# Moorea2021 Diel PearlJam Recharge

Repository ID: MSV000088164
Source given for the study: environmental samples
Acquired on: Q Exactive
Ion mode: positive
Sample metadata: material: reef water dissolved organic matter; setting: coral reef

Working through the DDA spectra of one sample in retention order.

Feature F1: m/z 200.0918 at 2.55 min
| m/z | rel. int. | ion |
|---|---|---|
| 95.0492 | 4 |  |
| 99.0441 | 100 | C5H7O2+ |
| 123.0441 | 9 | C7H7O2+ |
| 128.9508 | 8 |  |
| 140.0706 | 13 | C7H10NO2+ |
| 141.0547 | 36 | C7H9O3+ |
| 146.9613 | 4 |  |
| 158.9615 | 4 |  |
| 182.1179 | 4 |  |
| 200.0903 | 6 | C9H14NO4+ (precursor) |
Assignment: Composition C9H14NO4+; not identified further.

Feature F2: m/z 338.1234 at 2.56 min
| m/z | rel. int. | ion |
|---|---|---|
| 83.0493 | 2 |  |
| 95.0492 | 2 |  |
| 98.0603 | 2 |  |
| 126.0917 | 4 | C7H12NO+ |
| 156.1019 | 4 | C8H14NO2+ |
| 214.0865 | 4 | C13H12NO2+ |
| 228.1014 | 3 | C14H14NO2+ |
| 230.0818 | 2 |  |
| 232.0970 | 2 |  |
| 242.0807 | 4 | C14H12NO3+ |
| 246.1142 | 3 |  |
| 256.0972 | 5 | C15H14NO3+ |
| 258.1125 | 5 | C15H16NO3+ |
| 260.0917 | 16 | C14H14NO4+ |
| 274.1073 | 24 | C15H16NO4+ |
| 275.1034 | 2 |  |
| 284.0921 | 5 | C16H14NO4+ |
| 292.1183 | 3 | C15H18NO5+ |
| 293.1136 | 5 |  |
| 293.1495 | 5 |  |
| 302.1025 | 59 | C16H16NO5+ |
| 302.1380 | 3 |  |
| 320.1130 | 52 | C16H18NO6+ |
| 320.1485 | 2 |  |
| 320.1877 | 3 |  |
| 321.1078 | 6 |  |
| 321.1459 | 4 |  |
| 338.1242 | 100 | C16H20NO7+ (precursor) |
Assignment: Composition C16H20NO7+; not identified further.

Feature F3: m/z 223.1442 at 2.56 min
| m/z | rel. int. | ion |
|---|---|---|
| 93.0698 | 1 |  |
| 99.0443 | 9 | C5H7O2+ |
| 102.0549 | 4 | C4H8NO2+ |
| 105.0698 | 1 | C8H9+ |
| 107.0495 | 1 |  |
| 107.0854 | 2 | C8H11+ |
| 109.0647 | 2 | C7H9O+ |
| 119.0856 | 2 | C9H11+ |
| 121.0650 | 1 | C8H9O+ |
| 121.1007 | 1 |  |
| 122.0597 | 1 | C7H8NO+ |
| 135.0813 | 2 | C9H11O+ |
| 135.0916 | 3 | C8H11N2+ |
| 147.0795 | 1 |  |
| 147.0914 | 2 | C9H11N2+ |
| 148.0719 | 2 |  |
| 149.0234 | 9 |  |
| 149.0596 | 2 | C9H9O2+ |
| 150.1154 | 3 | C9H14N2+• |
| 161.1075 | 2 | C10H13N2+ |
| 163.0755 | 2 | C10H11O2+ |
| 164.0707 | 2 | C9H10NO2+ |
| 166.0863 | 3 | C9H12NO2+ |
| 177.0545 | 3 |  |
| 177.0901 | 2 |  |
| 177.1120 | 6 |  |
| 178.0862 | 3 | C10H12NO2+ |
| 178.1074 | 2 |  |
| 179.1182 | 3 | C10H15N2O+ |
| 181.0973 | 3 | C9H13N2O2+ |
| 187.1231 | 2 | C12H15N2+ |
| 195.1152 | 1 |  |
| 205.1071 | 7 |  |
| 205.1339 | 32 | C12H17N2O+ |
| 206.0816 | 2 |  |
| 223.1441 | 100 | C12H19N2O2+ (precursor) |
Assignment: Composition C12H19N2O2+; not identified further.

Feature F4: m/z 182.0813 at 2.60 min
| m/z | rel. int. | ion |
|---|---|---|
| 94.0653 | 10 | C6H8N+ |
| 112.0758 | 9 | C6H10NO+ |
| 122.0600 | 6 | C7H8NO+ |
| 123.0440 | 4 | C7H7O2+ |
| 136.0759 | 7 | C8H10NO+ |
| 140.0707 | 100 | C7H10NO2+ |
| 164.0707 | 26 | C9H10NO2+ |
| 164.1068 | 5 |  |
| 182.0815 | 18 | C9H12NO3+ (precursor) |
Assignment: Composition C9H12NO3+; not identified further.

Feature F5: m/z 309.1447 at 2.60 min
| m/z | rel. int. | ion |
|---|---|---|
| 81.0702 | 3 | C6H9+ |
| 97.0648 | 3 | C6H9O+ |
| 109.0646 | 4 | C7H9O+ |
| 110.0603 | 3 | C6H8NO+ |
| 119.0856 | 2 | C9H11+ |
| 124.0760 | 5 | C7H10NO+ |
| 136.0756 | 3 | C8H10NO+ |
| 143.0703 | 3 | C7H11O3+ |
| 145.1015 | 2 | C11H13+ |
| 147.0918 | 3 | C9H11N2+ |
| 159.0799 | 3 | C11H11O+ |
| 173.0962 | 3 | C12H13O+ |
| 202.0872 | 3 | C12H12NO2+ |
| 203.1059 | 3 | C13H15O2+ |
| 204.1015 | 3 | C12H14NO2+ |
| 220.0973 | 5 | C12H14NO3+ |
| 232.0970 | 3 | C13H14NO3+ |
| 245.1314 | 3 |  |
| 246.0766 | 2 | C13H12NO4+ |
| 246.1123 | 5 | C14H16NO3+ |
| 247.1451 | 4 | C14H19N2O2+ |
| 248.1279 | 3 | C14H18NO3+ |
| 255.0770 | 3 |  |
| 263.1032 | 6 | C13H15N2O4+ |
| 263.1394 | 6 | C14H19N2O3+ |
| 264.1253 | 3 |  |
| 265.1206 | 3 |  |
| 265.1548 | 3 | C14H21N2O3+ |
| 273.0858 | 6 |  |
| 273.1224 | 9 |  |
| 274.1057 | 3 |  |
| 291.0979 | 27 |  |
| 291.1343 | 31 | C15H19N2O4+ |
| 292.0854 | 2 |  |
| 292.1201 | 7 |  |
| 309.1453 | 100 | C15H21N2O5+ (precursor) |
Assignment: Composition C15H21N2O5+; not identified further.

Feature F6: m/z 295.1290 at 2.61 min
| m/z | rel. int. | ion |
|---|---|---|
| 85.0654 | 3 | C5H9O+ |
| 93.0700 | 3 | C7H9+ |
| 107.0854 | 3 | C8H11+ |
| 110.0600 | 4 | C6H8NO+ |
| 119.0855 | 4 | C9H11+ |
| 121.0643 | 2 | C8H9O+ |
| 122.0602 | 3 | C7H8NO+ |
| 135.0803 | 3 | C9H11O+ |
| 136.0762 | 4 | C8H10NO+ |
| 143.0849 | 3 | C11H11+ |
| 157.1019 | 3 | C12H13+ |
| 161.0959 | 4 | C11H13O+ |
| 163.0755 | 4 | C10H11O2+ |
| 185.0965 | 3 | C13H13O+ |
| 188.1065 | 4 | C12H14NO+ |
| 189.0907 | 4 | C12H13O2+ |
| 204.1019 | 3 | C12H14NO2+ |
| 206.0815 | 4 | C11H12NO3+ |
| 206.1177 | 6 | C12H16NO2+ |
| 216.1015 | 3 | C13H14NO2+ |
| 231.1151 | 14 |  |
| 231.1347 | 3 |  |
| 232.0968 | 7 | C13H14NO3+ |
| 233.1286 | 6 | C13H17N2O2+ |
| 234.1129 | 4 | C13H16NO3+ |
| 235.1100 | 3 |  |
| 249.1250 | 19 |  |
| 250.1077 | 8 | C13H16NO4+ |
| 251.1399 | 3 | C13H19N2O3+ |
| 259.1094 | 9 |  |
| 260.0927 | 4 | C14H14NO4+ |
| 277.0844 | 4 |  |
| 277.1183 | 49 | C14H17N2O4+ |
| 277.1539 | 11 |  |
| 278.1000 | 11 |  |
| 295.1292 | 100 | C14H19N2O5+ (precursor) |
Assignment: Composition C14H19N2O5+; not identified further.

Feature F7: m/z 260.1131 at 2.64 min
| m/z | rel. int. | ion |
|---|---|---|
| 82.0654 | 3 |  |
| 95.0492 | 3 |  |
| 97.0650 | 5 | C6H9O+ |
| 98.0602 | 4 | C5H8NO+ |
| 122.0602 | 5 | C7H8NO+ |
| 124.0395 | 10 | C6H6NO2+ |
| 125.0601 | 3 |  |
| 126.0551 | 15 | C6H8NO2+ |
| 127.0755 | 12 | C7H11O2+ |
| 129.0547 | 18 | C6H9O3+ |
| 154.0865 | 6 | C8H12NO2+ |
| 168.0655 | 6 | C8H10NO3+ |
| 181.0863 | 4 |  |
| 184.0607 | 10 | C8H10NO4+ |
| 200.0918 | 17 | C9H14NO4+ |
| 218.1026 | 100 | C9H16NO5+ |
| 260.1096 | 4 |  |
Assignment: Composition C11H18NO6+; not identified further.

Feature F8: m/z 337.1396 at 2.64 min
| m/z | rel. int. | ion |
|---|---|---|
| 93.0698 | 4 | C7H9+ |
| 108.0443 | 11 | C6H6NO+ |
| 110.0603 | 6 | C6H8NO+ |
| 121.0648 | 4 | C8H9O+ |
| 122.0598 | 4 | C7H8NO+ |
| 124.0760 | 8 | C7H10NO+ |
| 150.0548 | 7 | C8H8NO2+ |
| 152.0709 | 6 | C8H10NO2+ |
| 157.1012 | 3 | C12H13+ |
| 161.0961 | 4 | C11H13O+ |
| 168.0656 | 20 | C8H10NO3+ |
| 170.0814 | 35 | C8H12NO3+ |
| 173.0964 | 4 | C12H13O+ |
| 180.1020 | 7 | C10H14NO2+ |
| 187.1121 | 4 | C13H15O+ |
| 256.0965 | 4 | C15H14NO3+ |
| 259.1092 | 3 |  |
| 273.1217 | 8 |  |
| 273.1496 | 3 |  |
| 274.1080 | 8 | C15H16NO4+ |
| 275.1394 | 5 | C15H19N2O3+ |
| 276.1239 | 4 | C15H18NO4+ |
| 277.1185 | 5 | C14H17N2O4+ |
| 287.1026 | 4 | C15H15N2O4+ |
| 291.0978 | 4 | C14H15N2O5+ |
| 291.1337 | 13 | C15H19N2O4+ |
| 292.1187 | 4 | C15H18NO5+ |
| 301.1193 | 6 | C16H17N2O4+ |
| 302.1026 | 8 | C16H16NO5+ |
| 305.1125 | 10 | C15H17N2O5+ |
| 319.0908 | 7 |  |
| 319.1289 | 84 | C16H19N2O5+ |
| 319.1654 | 10 |  |
| 320.1118 | 11 |  |
| 320.1608 | 6 |  |
| 337.1388 | 100 | C16H21N2O6+ (precursor) |
Assignment: Ion C16H21N2O6+, likely [M+H]+ of C16H20N2O6; structure open.

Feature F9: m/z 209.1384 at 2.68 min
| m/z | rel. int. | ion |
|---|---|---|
| 79.0546 | 7 | C6H7+ |
| 81.0700 | 5 | C6H9+ |
| 87.0443 | 6 | C4H7O2+ |
| 89.0598 | 100 | C4H9O2+ |
| 91.0541 | 5 | C7H7+ |
| 93.0699 | 4 |  |
| 95.0492 | 4 | C6H7O+ |
| 103.0754 | 10 | C5H11O2+ |
| 105.0701 | 6 | C8H9+ |
| 107.0854 | 6 | C8H11+ |
| 109.0649 | 19 | C7H9O+ |
| 111.0443 | 7 | C6H7O2+ |
| 119.0856 | 5 | C9H11+ |
| 121.0650 | 8 | C8H9O+ |
| 121.1018 | 4 |  |
| 123.0808 | 4 |  |
| 133.0862 | 25 | C6H13O3+ |
| 135.0805 | 6 |  |
| 138.0556 | 4 |  |
| 145.0653 | 5 |  |
| 145.1013 | 5 |  |
| 149.0588 | 5 |  |
| 149.0964 | 8 |  |
| 150.0546 | 4 |  |
| 151.0750 | 6 |  |
| 151.0967 | 8 | C6H15O4+ |
| 163.0759 | 11 |  |
| 164.1070 | 8 |  |
| 165.1027 | 7 |  |
| 167.0822 | 9 |  |
| 181.1049 | 5 |  |
| 191.0683 | 4 |  |
| 191.0829 | 5 |  |
| 191.1046 | 5 |  |
| 191.1196 | 6 |  |
| 192.1024 | 7 |  |
Assignment: Ion C9H21O5+, likely [M+H]+ of C9H20O5; structure open.

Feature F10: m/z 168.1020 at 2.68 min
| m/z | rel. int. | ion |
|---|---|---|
| 79.0543 | 2 | C6H7+ |
| 80.0498 | 3 | C5H6N+ |
| 81.0700 | 5 | C6H9+ |
| 84.9599 | 12 |  |
| 89.0599 | 4 |  |
| 93.0699 | 3 | C7H9+ |
| 94.0653 | 2 | C6H8N+ |
| 95.0857 | 8 | C7H11+ |
| 96.0807 | 2 | C6H10N+ |
| 98.0600 | 7 | C5H8NO+ |
| 102.9702 | 3 |  |
| 105.0700 | 5 | C8H9+ |
| 107.0858 | 2 | C8H11+ |
| 108.0808 | 4 | C7H10N+ |
| 108.0887 | 2 |  |
| 109.0647 | 4 | C7H9O+ |
| 110.0600 | 4 | C6H8NO+ |
| 110.0676 | 2 |  |
| 120.9804 | 2 |  |
| 122.0600 | 4 | C7H8NO+ |
| 122.0965 | 10 | C8H12N+ |
| 123.0806 | 3 | C8H11O+ |
| 124.0759 | 2 | C7H10NO+ |
| 126.0549 | 5 | C6H8NO2+ |
| 126.0635 | 2 |  |
| 126.0913 | 5 | C7H12NO+ |
| 126.1109 | 2 |  |
| 127.0943 | 2 |  |
| 132.0893 | 2 |  |
| 140.0706 | 2 | C7H10NO2+ |
| 140.1070 | 2 | C8H14NO+ |
| 150.0916 | 21 | C9H12NO+ |
| 150.1108 | 12 |  |
| 151.0757 | 2 | C9H11O2+ |
| 151.0968 | 3 |  |
| 168.1019 | 100 | C9H14NO2+ (precursor) |
Assignment: Composition C9H14NO2+; not identified further.

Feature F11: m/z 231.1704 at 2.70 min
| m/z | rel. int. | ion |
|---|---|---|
| 82.0654 | 4 |  |
| 86.0966 | 11 | C5H12N+ |
| 100.0757 | 13 | C5H10NO+ |
| 104.1071 | 6 | C5H14NO+ |
| 111.0441 | 15 | C6H7O2+ |
| 111.0806 | 3 |  |
| 112.0759 | 4 | C6H10NO+ |
| 114.0914 | 4 | C6H12NO+ |
| 128.0708 | 45 | C6H10NO2+ |
| 129.1023 | 4 | C6H13N2O+ |
| 140.0707 | 6 |  |
| 167.0709 | 3 |  |
| 168.1385 | 18 | C10H18NO+ |
| 174.1281 | 5 |  |
| 186.1493 | 4 |  |
| 195.1028 | 3 |  |
| 196.1334 | 100 | C11H18NO2+ |
| 202.1227 | 75 |  |
| 213.0653 | 4 |  |
| 213.1592 | 12 | C11H21N2O2+ |
| 214.1239 | 3 |  |
| 214.1439 | 51 | C11H20NO3+ |
| 231.1712 | 14 | C11H23N2O3+ (precursor) |
Assignment: Ion C11H23N2O3+, likely [M+H]+ of C11H22N2O3; structure open.

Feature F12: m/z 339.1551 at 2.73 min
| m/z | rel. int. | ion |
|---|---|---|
| 95.0496 | 3 | C6H7O+ |
| 109.0650 | 3 | C7H9O+ |
| 114.0916 | 14 | C6H12NO+ |
| 124.0757 | 5 | C7H10NO+ |
| 133.1012 | 4 | C10H13+ |
| 145.1017 | 4 | C11H13+ |
| 161.0967 | 5 | C11H13O+ |
| 164.0713 | 3 | C9H10NO2+ |
| 173.0962 | 3 | C12H13O+ |
| 177.0908 | 4 | C11H13O2+ |
| 204.1019 | 6 | C12H14NO2+ |
| 218.0816 | 4 | C12H12NO3+ |
| 245.1299 | 4 |  |
| 247.0997 | 3 |  |
| 258.1128 | 3 | C15H16NO3+ |
| 262.1083 | 5 | C14H16NO4+ |
| 275.0987 | 7 |  |
| 276.0869 | 4 | C14H14NO5+ |
| 276.1273 | 4 |  |
| 277.1189 | 3 | C14H17N2O4+ |
| 277.1543 | 5 | C15H21N2O3+ |
| 289.1196 | 6 | C15H17N2O4+ |
| 293.1127 | 8 | C14H17N2O5+ |
| 293.1487 | 6 |  |
| 303.0997 | 6 |  |
| 303.1334 | 12 | C16H19N2O4+ |
| 304.0818 | 4 |  |
| 304.1182 | 6 | C16H18NO5+ |
| 307.1293 | 16 | C15H19N2O5+ |
| 321.0704 | 4 |  |
| 321.1074 | 29 |  |
| 321.1449 | 34 | C16H21N2O5+ |
| 321.1825 | 5 |  |
| 322.0946 | 5 |  |
| 322.1305 | 16 |  |
| 339.1558 | 100 | C16H23N2O6+ (precursor) |
Assignment: Composition C16H23N2O6+; not identified further.
Ranked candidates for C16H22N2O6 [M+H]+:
Pyriferine b, C=C1CCC(OC)C(=O)C1=C(O)C1(C)NC(=O)CCC(N)C(=O)O1 13%
other 87%

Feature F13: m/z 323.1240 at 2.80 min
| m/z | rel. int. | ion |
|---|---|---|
| 122.0602 | 2 | C7H8NO+ |
| 136.0760 | 2 | C8H10NO+ |
| 154.0500 | 2 | C7H8NO3+ |
| 166.0866 | 2 | C9H12NO2+ |
| 171.1177 | 2 | C13H15+ |
| 187.0869 | 12 | C11H11N2O+ |
| 187.1122 | 1 | C13H15O+ |
| 188.0707 | 2 | C11H10NO2+ |
| 188.1066 | 2 | C12H14NO+ |
| 205.0975 | 1 | C11H13N2O2+ |
| 213.0665 | 1 | C12H9N2O2+ |
| 227.0823 | 2 | C13H11N2O2+ |
| 229.0973 | 2 | C13H13N2O2+ |
| 231.0768 | 2 | C12H11N2O3+ |
| 233.1294 | 2 | C13H17N2O2+ |
| 245.0936 | 2 |  |
| 255.0769 | 16 | C14H11N2O3+ |
| 258.0639 | 3 | C13H10N2O4+• |
| 259.1104 | 4 |  |
| 260.0924 | 2 | C14H14NO4+ |
| 261.1237 | 3 | C14H17N2O3+ |
| 263.1035 | 4 | C13H15N2O4+ |
| 273.0872 | 23 | C14H13N2O4+ |
| 277.1184 | 6 | C14H17N2O4+ |
| 277.1506 | 2 |  |
| 279.1357 | 2 |  |
| 287.1030 | 32 | C15H15N2O4+ |
| 287.1347 | 2 |  |
| 291.0979 | 33 | C14H15N2O5+ |
| 291.1307 | 1 |  |
| 305.1135 | 33 | C15H17N2O5+ |
| 305.1496 | 11 |  |
| 306.0995 | 3 |  |
| 306.1400 | 2 |  |
| 309.1086 | 2 | C14H17N2O6+ |
| 323.1240 | 100 | C15H19N2O6+ (precursor) |
Assignment: Ion C15H19N2O6+, likely [M+H]+ of C15H18N2O6; structure open.

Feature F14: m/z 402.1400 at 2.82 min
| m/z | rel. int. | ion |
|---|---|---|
| 114.0915 | 11 |  |
| 189.0912 | 11 | C12H13O2+ |
| 201.0914 | 11 | C13H13O2+ |
| 203.1071 | 10 | C13H15O2+ |
| 215.1071 | 14 | C14H15O2+ |
| 217.0866 | 11 | C13H13O3+ |
| 229.0857 | 20 | C14H13O3+ |
| 231.1020 | 17 | C14H15O3+ |
| 233.0807 | 17 | C13H13O4+ |
| 243.1016 | 12 | C15H15O3+ |
| 247.0970 | 14 | C14H15O4+ |
| 257.0815 | 16 | C15H13O4+ |
| 257.1183 | 16 | C16H17O3+ |
| 259.0965 | 12 | C15H15O4+ |
| 261.0761 | 10 | C14H13O5+ |
| 275.0918 | 27 | C15H15O5+ |
| 275.1252 | 10 |  |
| 277.1082 | 10 | C15H17O5+ |
| 285.0755 | 13 | C16H13O5+ |
| 285.1126 | 18 |  |
| 293.1023 | 17 | C15H17O6+ |
| 303.0865 | 43 | C16H15O6+ |
| 303.1229 | 40 |  |
| 307.0818 | 13 | C15H15O7+ |
| 321.0628 | 11 |  |
| 321.0972 | 48 | C16H17O7+ |
| 321.1340 | 16 |  |
| 331.0800 | 19 |  |
| 331.1182 | 24 |  |
| 339.1059 | 32 |  |
| 339.1458 | 10 |  |
| 349.0919 | 58 | C17H17O8+ |
| 349.1290 | 50 |  |
| 367.1026 | 100 | C17H19O9+ |
| 367.1398 | 23 |  |
| 385.1118 | 35 |  |
Assignment: Ion C17H24NO10+, likely [M+NH4]+ of C17H20O10; structure open.

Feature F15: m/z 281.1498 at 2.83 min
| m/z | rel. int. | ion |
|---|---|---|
| 95.0492 | 1 | C6H7O+ |
| 97.0645 | 1 | C6H9O+ |
| 123.0807 | 1 | C8H11O+ |
| 124.0758 | 7 | C7H10NO+ |
| 147.0805 | 2 | C10H11O+ |
| 147.0921 | 3 | C9H11N2+ |
| 152.0706 | 1 | C8H10NO2+ |
| 156.0772 | 2 |  |
| 157.1015 | 2 | C12H13+ |
| 161.0963 | 1 | C11H13O+ |
| 165.1019 | 2 | C9H13N2O+ |
| 168.1021 | 2 | C9H14NO2+ |
| 175.1115 | 1 | C12H15O+ |
| 176.0943 | 2 |  |
| 176.1070 | 5 | C11H14NO+ |
| 177.0904 | 1 | C11H13O2+ |
| 189.0910 | 2 | C12H13O2+ |
| 190.0858 | 1 | C11H12NO2+ |
| 192.1018 | 3 | C11H14NO2+ |
| 194.1183 | 1 | C11H16NO2+ |
| 203.1196 | 1 |  |
| 218.0812 | 2 | C12H12NO3+ |
| 218.1187 | 2 | C13H16NO2+ |
| 224.1279 | 1 | C12H18NO3+ |
| 235.1099 | 2 |  |
| 235.1443 | 3 | C13H19N2O2+ |
| 236.0917 | 1 | C12H14NO4+ |
| 236.1280 | 2 | C13H18NO3+ |
| 237.1230 | 2 | C12H17N2O3+ |
| 245.1307 | 4 |  |
| 249.1230 | 2 | C13H17N2O3+ |
| 263.1035 | 7 |  |
| 263.1393 | 28 | C14H19N2O3+ |
| 264.0873 | 1 |  |
| 264.1242 | 3 | C14H18NO4+ |
| 281.1501 | 100 | C14H21N2O4+ (precursor) |
Assignment: Composition C14H21N2O4+; not identified further.

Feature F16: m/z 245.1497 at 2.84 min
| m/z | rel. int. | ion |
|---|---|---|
| 81.0699 | 7 | C6H9+ |
| 83.0494 | 8 | C5H7O+ |
| 86.0603 | 57 | C4H8NO+ |
| 93.0700 | 9 | C7H9+ |
| 95.0493 | 6 | C6H7O+ |
| 97.0649 | 6 | C6H9O+ |
| 99.0443 | 5 | C5H7O2+ |
| 100.0759 | 13 | C5H10NO+ |
| 101.0599 | 26 | C5H9O2+ |
| 105.0700 | 5 | C8H9+ |
| 107.0856 | 9 | C8H11+ |
| 109.0649 | 14 | C7H9O+ |
| 111.0440 | 9 | C6H7O2+ |
| 111.0807 | 7 | C7H11O+ |
| 114.0914 | 31 | C6H12NO+ |
| 115.0387 | 6 | C5H7O3+ |
| 121.0648 | 8 | C8H9O+ |
| 123.0806 | 10 | C8H11O+ |
| 128.0707 | 18 | C6H10NO2+ |
| 135.0804 | 6 | C9H11O+ |
| 139.0758 | 8 | C8H11O2+ |
| 149.0964 | 14 | C10H13O+ |
| 150.0916 | 41 | C9H12NO+ |
| 151.0754 | 8 | C9H11O2+ |
| 152.1072 | 15 | C9H14NO+ |
| 167.0702 | 6 | C9H11O3+ |
| 178.0865 | 100 | C10H12NO2+ |
| 181.0859 | 9 | C10H13O3+ |
| 191.1062 | 8 |  |
| 196.0966 | 25 | C10H14NO3+ |
| 200.1081 | 12 |  |
| 200.1284 | 14 | C10H18NO3+ |
| 209.0817 | 8 |  |
| 209.1179 | 5 |  |
| 213.1238 | 10 | C10H17N2O3+ |
| 228.1231 | 71 | C11H18NO4+ |
Assignment: Composition C11H21N2O4+; not identified further.

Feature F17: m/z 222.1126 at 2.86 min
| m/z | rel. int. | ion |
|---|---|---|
| 99.0440 | 2 |  |
| 101.0600 | 2 | C5H9O2+ |
| 111.0443 | 6 | C6H7O2+ |
| 115.0753 | 3 | C6H11O2+ |
| 119.0492 | 2 |  |
| 122.0966 | 4 | C8H12N+ |
| 147.0679 | 3 |  |
| 161.0845 | 4 |  |
| 162.0915 | 2 | C10H12NO+ |
| 173.0805 | 2 |  |
| 176.0707 | 2 | C10H10NO2+ |
| 176.1073 | 24 | C11H14NO+ |
| 178.0863 | 6 | C10H12NO2+ |
| 178.1230 | 3 | C11H16NO+ |
| 191.0816 | 5 |  |
| 204.0653 | 3 |  |
| 204.1021 | 49 | C12H14NO2+ |
| 204.1389 | 3 |  |
| 222.1126 | 100 | C12H16NO3+ (precursor) |
Assignment: Ion C12H16NO3+, likely [M+H]+ of C12H15NO3; structure open.

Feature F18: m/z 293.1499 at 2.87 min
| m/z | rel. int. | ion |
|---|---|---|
| 95.0492 | 2 | C6H7O+ |
| 99.0442 | 2 | C5H7O2+ |
| 109.0648 | 2 | C7H9O+ |
| 110.0603 | 2 | C6H8NO+ |
| 119.0855 | 1 | C9H11+ |
| 121.0645 | 2 | C8H9O+ |
| 122.0604 | 2 | C7H8NO+ |
| 122.0716 | 2 |  |
| 123.0796 | 3 | C8H11O+ |
| 124.0756 | 2 | C7H10NO+ |
| 136.0761 | 2 | C8H10NO+ |
| 137.0964 | 2 | C9H13O+ |
| 145.1016 | 2 | C11H13+ |
| 162.0916 | 2 | C10H12NO+ |
| 187.0754 | 2 | C12H11O2+ |
| 204.1019 | 2 | C12H14NO2+ |
| 229.0981 | 2 | C13H13N2O2+ |
| 230.0820 | 2 | C13H12NO3+ |
| 230.1179 | 2 | C14H16NO2+ |
| 230.9457 | 2 |  |
| 247.1104 | 5 |  |
| 247.1455 | 5 |  |
| 248.1281 | 1 | C14H18NO3+ |
| 248.9573 | 3 |  |
| 258.1106 | 2 |  |
| 261.1219 | 2 |  |
| 263.1396 | 2 | C14H19N2O3+ |
| 265.1196 | 2 | C13H17N2O4+ |
| 265.1544 | 4 | C14H21N2O3+ |
| 274.9359 | 3 |  |
| 275.0631 | 2 |  |
| 275.1030 | 9 |  |
| 275.1402 | 19 | C15H19N2O3+ |
| 275.1775 | 1 |  |
| 276.1240 | 2 | C15H18NO4+ |
| 293.1504 | 100 | C15H21N2O4+ (precursor) |
Assignment: Composition C15H21N2O4+; not identified further.
